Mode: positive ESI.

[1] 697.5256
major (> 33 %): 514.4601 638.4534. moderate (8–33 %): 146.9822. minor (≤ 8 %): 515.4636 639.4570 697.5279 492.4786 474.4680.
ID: [M+Na]+ of SM 32:1;O2, C37H75N2O6P. Retention time: 15.9 min.
Fragment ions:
m/z 697.5279 C37H75N2NaO6P+ (precursor)
m/z 638.4534 C34H66NNaO6P+
m/z 146.9822 C2H5NaO4P+

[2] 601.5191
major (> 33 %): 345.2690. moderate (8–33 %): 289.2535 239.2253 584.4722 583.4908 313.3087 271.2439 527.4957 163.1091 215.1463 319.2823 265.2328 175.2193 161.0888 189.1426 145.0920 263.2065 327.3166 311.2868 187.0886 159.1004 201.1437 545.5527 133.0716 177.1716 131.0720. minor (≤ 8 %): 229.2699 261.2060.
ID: No confident match or formula. Retention time: 15.9 min.

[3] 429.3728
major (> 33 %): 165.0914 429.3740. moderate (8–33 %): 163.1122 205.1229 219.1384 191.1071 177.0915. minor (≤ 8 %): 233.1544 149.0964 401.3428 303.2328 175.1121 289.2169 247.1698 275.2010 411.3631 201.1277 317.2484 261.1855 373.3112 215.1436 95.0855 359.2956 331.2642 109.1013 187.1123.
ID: Composition C29H49O2+; not identified further. Likely class: Prenol lipids. Retention time: 16.0 min.
Fragment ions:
m/z 429.3740 C29H49O2+ (precursor)
m/z 401.3428 C27H45O2+
m/z 303.2328 C20H31O2+
m/z 289.2169 C19H29O2+
m/z 275.2010 C18H27O2+
m/z 247.1698 C16H23O2+
m/z 233.1544 C15H21O2+
m/z 219.1384 C14H19O2+
m/z 205.1229 C13H17O2+
m/z 191.1071 C12H15O2+
m/z 177.0915 C11H13O2+
m/z 175.1121 C12H15O+
m/z 165.0914 C10H13O2+
m/z 163.1122 C11H15O+
m/z 149.0964 C10H13O+

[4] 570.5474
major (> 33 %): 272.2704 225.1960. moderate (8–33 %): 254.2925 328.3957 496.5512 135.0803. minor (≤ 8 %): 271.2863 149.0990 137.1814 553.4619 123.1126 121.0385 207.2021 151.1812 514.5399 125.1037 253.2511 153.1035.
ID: Unassigned. Retention time: 16.1 min.

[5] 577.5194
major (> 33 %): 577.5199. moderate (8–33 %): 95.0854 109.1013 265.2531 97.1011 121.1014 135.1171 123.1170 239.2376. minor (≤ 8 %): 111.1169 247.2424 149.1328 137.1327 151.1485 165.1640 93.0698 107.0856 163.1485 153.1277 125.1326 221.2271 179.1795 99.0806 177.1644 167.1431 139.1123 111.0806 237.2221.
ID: Composition C37H69O4+; not identified further. Likely class: Glycerolipids. Retention time: 16.8 min.
Fragment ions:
m/z 577.5199 C37H69O4+ (precursor)
m/z 265.2531 C18H33O+
m/z 247.2424 C18H31+
m/z 239.2376 C16H31O+
m/z 221.2271 C16H29+
m/z 165.1640 C12H21+
m/z 163.1485 C12H19+
m/z 153.1277 C10H17O+
m/z 151.1485 C11H19+
m/z 149.1328 C11H17+
m/z 137.1327 C10H17+
m/z 135.1171 C10H15+
m/z 125.1326 C9H17+
m/z 123.1170 C9H15+
m/z 121.1014 C9H13+
m/z 111.1169 C8H15+
m/z 109.1013 C8H13+
m/z 107.0856 C8H11+
m/z 97.1011 C7H13+
m/z 95.0854 C7H11+
m/z 93.0698 C7H9+

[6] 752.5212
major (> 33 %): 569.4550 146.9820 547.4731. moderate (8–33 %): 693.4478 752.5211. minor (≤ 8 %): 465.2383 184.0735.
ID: Ion C40H76NNaO8P+, likely [M+Na]+ of C40H76NO8P; structure open. Likely class: Glycerophospholipids. Retention time: 16.8 min.
Fragment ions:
m/z 752.5211 C40H76NNaO8P+ (precursor)
m/z 693.4478 C37H67NaO8P+
m/z 547.4731 C35H63O4+
m/z 465.2383 C23H39NaO6P+
m/z 146.9820 C2H5NaO4P+

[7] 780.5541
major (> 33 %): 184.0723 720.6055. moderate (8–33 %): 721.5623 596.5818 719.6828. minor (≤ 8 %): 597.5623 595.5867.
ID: Fragments are those of a phosphatidylcholine. Mass fits PC 36:5, C44H78NO8P, as [M+H]+. Retention time: 17.1 min.
Fragment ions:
m/z 597.5623 C41H73O2+
m/z 184.0723 C9H12O4+•

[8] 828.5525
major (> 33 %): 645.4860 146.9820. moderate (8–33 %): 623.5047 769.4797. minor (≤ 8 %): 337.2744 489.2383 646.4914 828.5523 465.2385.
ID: Ion C46H80NNaO8P+, likely [M+Na]+ of C46H80NO8P; structure open. Likely class: Glycerophospholipids. Retention time: 17.3 min.
Fragment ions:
m/z 828.5523 C46H80NNaO8P+ (precursor)
m/z 769.4797 C43H71NaO8P+
m/z 623.5047 C41H67O4+
m/z 337.2744 C21H37O3+
m/z 146.9820 C2H5NaO4P+

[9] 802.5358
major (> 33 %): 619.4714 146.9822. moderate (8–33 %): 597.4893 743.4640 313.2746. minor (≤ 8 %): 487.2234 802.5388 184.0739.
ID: Ion C44H78NNaO8P+, likely [M+Na]+ of C44H78NO8P; structure open. Likely class: Glycerophospholipids. Retention time: 17.4 min.
Fragment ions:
m/z 802.5388 C44H78NNaO8P+ (precursor)
m/z 743.4640 C41H69NaO8P+
m/z 597.4893 C39H65O4+
m/z 487.2234 C25H37NaO6P+
m/z 313.2746 C19H37O3+
m/z 146.9822 C2H5NaO4P+

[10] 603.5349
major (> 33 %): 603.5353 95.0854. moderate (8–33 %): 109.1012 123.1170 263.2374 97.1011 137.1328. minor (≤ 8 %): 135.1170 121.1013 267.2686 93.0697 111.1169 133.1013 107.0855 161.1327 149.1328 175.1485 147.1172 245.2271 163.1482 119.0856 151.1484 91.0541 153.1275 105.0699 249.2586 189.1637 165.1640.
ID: Ion C39H71O4+, likely [M+H-H2O]+ of C39H72O5; structure open. Likely class: Glycerolipids. Retention time: 17.4 min.
Fragment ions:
m/z 603.5353 C39H71O4+ (precursor)
m/z 267.2686 C18H35O+
m/z 263.2374 C18H31O+
m/z 249.2586 C18H33+
m/z 245.2271 C18H29+
m/z 189.1637 C14H21+
m/z 175.1485 C13H19+
m/z 165.1640 C12H21+
m/z 163.1482 C12H19+
m/z 161.1327 C12H17+
m/z 153.1275 C10H17O+
m/z 151.1484 C11H19+
m/z 149.1328 C11H17+
m/z 147.1172 C11H15+
m/z 137.1328 C10H17+
m/z 135.1170 C10H15+
m/z 133.1013 C10H13+
m/z 123.1170 C9H15+
m/z 121.1013 C9H13+
m/z 119.0856 C9H11+
m/z 111.1169 C8H15+
m/z 109.1012 C8H13+
m/z 107.0855 C8H11+
m/z 105.0699 C8H9+
m/z 97.1011 C7H13+
m/z 95.0854 C7H11+
m/z 93.0697 C7H9+
m/z 91.0541 C7H7+

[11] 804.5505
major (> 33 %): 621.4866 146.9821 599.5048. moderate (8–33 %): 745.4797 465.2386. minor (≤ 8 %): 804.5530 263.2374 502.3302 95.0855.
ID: Ion C44H80NNaO8P+, likely [M+Na]+ of C44H80NO8P; structure open. Likely class: Glycerophospholipids. Retention time: 17.6 min.
Fragment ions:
m/z 804.5530 C44H80NNaO8P+ (precursor)
m/z 745.4797 C41H71NaO8P+
m/z 599.5048 C39H67O4+
m/z 263.2374 C18H31O+
m/z 146.9821 C2H5NaO4P+

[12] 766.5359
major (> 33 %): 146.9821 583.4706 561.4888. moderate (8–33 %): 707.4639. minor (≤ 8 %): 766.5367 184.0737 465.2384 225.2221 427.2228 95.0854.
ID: Ion C41H78NNaO8P+, likely [M+Na]+ of C41H78NO8P; structure open. Likely class: Glycerophospholipids. Retention time: 17.9 min.
Fragment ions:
m/z 766.5367 C41H78NNaO8P+ (precursor)
m/z 707.4639 C38H69NaO8P+
m/z 561.4888 C36H65O4+
m/z 465.2384 C23H39NaO6P+
m/z 146.9821 C2H5NaO4P+

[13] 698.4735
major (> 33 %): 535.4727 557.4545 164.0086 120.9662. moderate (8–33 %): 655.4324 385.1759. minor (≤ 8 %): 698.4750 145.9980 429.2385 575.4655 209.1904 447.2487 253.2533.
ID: Ion C36H70NNaO8P+, likely [M+Na]+ of C36H70NO8P; structure open. Likely class: Glycerophospholipids. Retention time: 18.0 min.
Fragment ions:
m/z 698.4750 C36H70NNaO8P+ (precursor)
m/z 655.4324 C34H65NaO8P+
m/z 557.4545 C34H62NaO4+
m/z 535.4727 C34H63O4+
m/z 385.1759 C17H31NaO6P+
m/z 164.0086 C2H8NNaO4P+
m/z 145.9980 C2H6NNaO3P+

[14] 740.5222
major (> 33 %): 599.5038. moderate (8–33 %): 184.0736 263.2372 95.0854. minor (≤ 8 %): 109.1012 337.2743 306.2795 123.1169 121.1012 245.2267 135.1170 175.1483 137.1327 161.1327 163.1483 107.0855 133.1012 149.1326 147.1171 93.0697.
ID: Composition C41H75NO8P+; not identified further. Likely class: Glycerophospholipids. Retention time: 18.1 min.
Fragment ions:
m/z 599.5038 C39H67O4+
m/z 337.2743 C21H37O3+
m/z 306.2795 C20H36NO+
m/z 263.2372 C18H31O+
m/z 184.0736 C5H15NO4P+
m/z 123.1169 C9H15+
m/z 121.1012 C9H13+
m/z 109.1012 C8H13+
m/z 95.0854 C7H11+

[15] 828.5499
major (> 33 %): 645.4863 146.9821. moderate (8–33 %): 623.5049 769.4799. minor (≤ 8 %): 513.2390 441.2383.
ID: Ion C46H80NNaO8P+, likely [M+Na]+ of C46H80NO8P; structure open. Likely class: Glycerophospholipids. Retention time: 18.3 min.
Fragment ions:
m/z 769.4799 C43H71NaO8P+
m/z 623.5049 C41H67O4+
m/z 513.2390 C27H39NaO6P+
m/z 146.9821 C2H5NaO4P+

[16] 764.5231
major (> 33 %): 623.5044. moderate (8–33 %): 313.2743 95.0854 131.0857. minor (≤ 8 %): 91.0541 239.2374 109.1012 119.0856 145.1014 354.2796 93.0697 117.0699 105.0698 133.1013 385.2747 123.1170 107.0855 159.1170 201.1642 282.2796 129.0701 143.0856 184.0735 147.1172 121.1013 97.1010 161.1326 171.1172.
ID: Fragments are those of a phosphatidylethanolamine. Mass fits PE 38:6, C43H74NO8P, as [M+H]+. Retention time: 18.7 min.
Fragment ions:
m/z 623.5044 C41H67O4+
m/z 385.2747 C25H37O3+
m/z 354.2796 C24H36NO+
m/z 313.2743 C19H37O3+
m/z 239.2374 C16H31O+
m/z 145.1014 C11H13+
m/z 133.1013 C10H13+
m/z 131.0857 C10H11+
m/z 119.0856 C9H11+
m/z 117.0699 C9H9+
m/z 109.1012 C8H13+
m/z 105.0698 C8H9+
m/z 95.0854 C7H11+
m/z 93.0697 C7H9+
m/z 91.0541 C7H7+

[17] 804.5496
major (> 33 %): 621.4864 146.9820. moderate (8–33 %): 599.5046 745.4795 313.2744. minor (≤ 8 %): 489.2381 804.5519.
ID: Ion C44H80NNaO8P+, likely [M+Na]+ of C44H80NO8P; structure open. Likely class: Glycerophospholipids. Retention time: 18.7 min.
Fragment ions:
m/z 804.5519 C44H80NNaO8P+ (precursor)
m/z 745.4795 C41H71NaO8P+
m/z 599.5046 C39H67O4+
m/z 489.2381 C25H39NaO6P+
m/z 313.2744 C19H37O3+
m/z 146.9820 C2H5NaO4P+

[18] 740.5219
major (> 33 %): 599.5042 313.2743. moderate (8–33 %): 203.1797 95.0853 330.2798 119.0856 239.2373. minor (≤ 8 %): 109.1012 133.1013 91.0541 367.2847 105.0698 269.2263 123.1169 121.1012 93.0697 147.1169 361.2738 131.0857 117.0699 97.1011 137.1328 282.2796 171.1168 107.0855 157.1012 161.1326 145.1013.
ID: Level 3: PE 36:4 | C41H74NO8P | [M+H]+. Retention time: 19.2 min.
Fragment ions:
m/z 599.5042 C39H67O4+
m/z 367.2847 C22H39O4+
m/z 330.2798 C22H36NO+
m/z 313.2743 C19H37O3+
m/z 269.2263 C20H29+
m/z 239.2373 C16H31O+
m/z 203.1797 C15H23+
m/z 133.1013 C10H13+
m/z 123.1169 C9H15+
m/z 121.1012 C9H13+
m/z 119.0856 C9H11+
m/z 109.1012 C8H13+
m/z 105.0698 C8H9+
m/z 95.0853 C7H11+
m/z 93.0697 C7H9+
m/z 91.0541 C7H7+

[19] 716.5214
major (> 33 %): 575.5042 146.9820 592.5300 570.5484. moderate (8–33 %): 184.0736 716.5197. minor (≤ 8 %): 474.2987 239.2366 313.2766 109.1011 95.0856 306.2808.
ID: Composition C39H75NO8P+; not identified further. Likely class: Glycerophospholipids. Retention time: 19.4 min.
Fragment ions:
m/z 716.5197 C39H75NO8P+ (precursor)
m/z 592.5300 C37H70NO4+
m/z 575.5042 C37H67O4+
m/z 570.5484 C35H72NO4+
m/z 184.0736 C5H15NO4P+

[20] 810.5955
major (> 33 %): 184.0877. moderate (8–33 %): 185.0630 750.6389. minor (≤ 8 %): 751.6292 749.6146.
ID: Unassigned. Retention time: 19.5 min.

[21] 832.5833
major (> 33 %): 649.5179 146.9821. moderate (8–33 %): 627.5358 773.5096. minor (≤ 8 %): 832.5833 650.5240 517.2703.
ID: Composition C46H84NNaO8P+; not identified further. Likely class: Glycerophospholipids. Retention time: 20.1 min.
Fragment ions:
m/z 832.5833 C46H84NNaO8P+ (precursor)
m/z 773.5096 C43H75NaO8P+
m/z 517.2703 C27H43NaO6P+
m/z 146.9821 C2H5NaO4P+

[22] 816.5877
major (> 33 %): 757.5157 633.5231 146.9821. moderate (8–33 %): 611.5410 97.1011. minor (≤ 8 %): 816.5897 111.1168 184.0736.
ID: Ion C46H84NNaO7P+, likely [M+Na]+ of C46H84NO7P; structure open. Likely class: Glycerophospholipids. Retention time: 20.1 min.
Fragment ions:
m/z 816.5897 C46H84NNaO7P+ (precursor)
m/z 757.5157 C43H75NaO7P+
m/z 611.5410 C41H71O3+
m/z 146.9821 C2H5NaO4P+
m/z 111.1168 C8H15+
m/z 97.1011 C7H13+

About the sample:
Sample origin: Homo sapiens
Acquired on: LTQ Velos ETD
Material: blood plasma
Method: LC-MS/MS lipidomics positive mode
Clinical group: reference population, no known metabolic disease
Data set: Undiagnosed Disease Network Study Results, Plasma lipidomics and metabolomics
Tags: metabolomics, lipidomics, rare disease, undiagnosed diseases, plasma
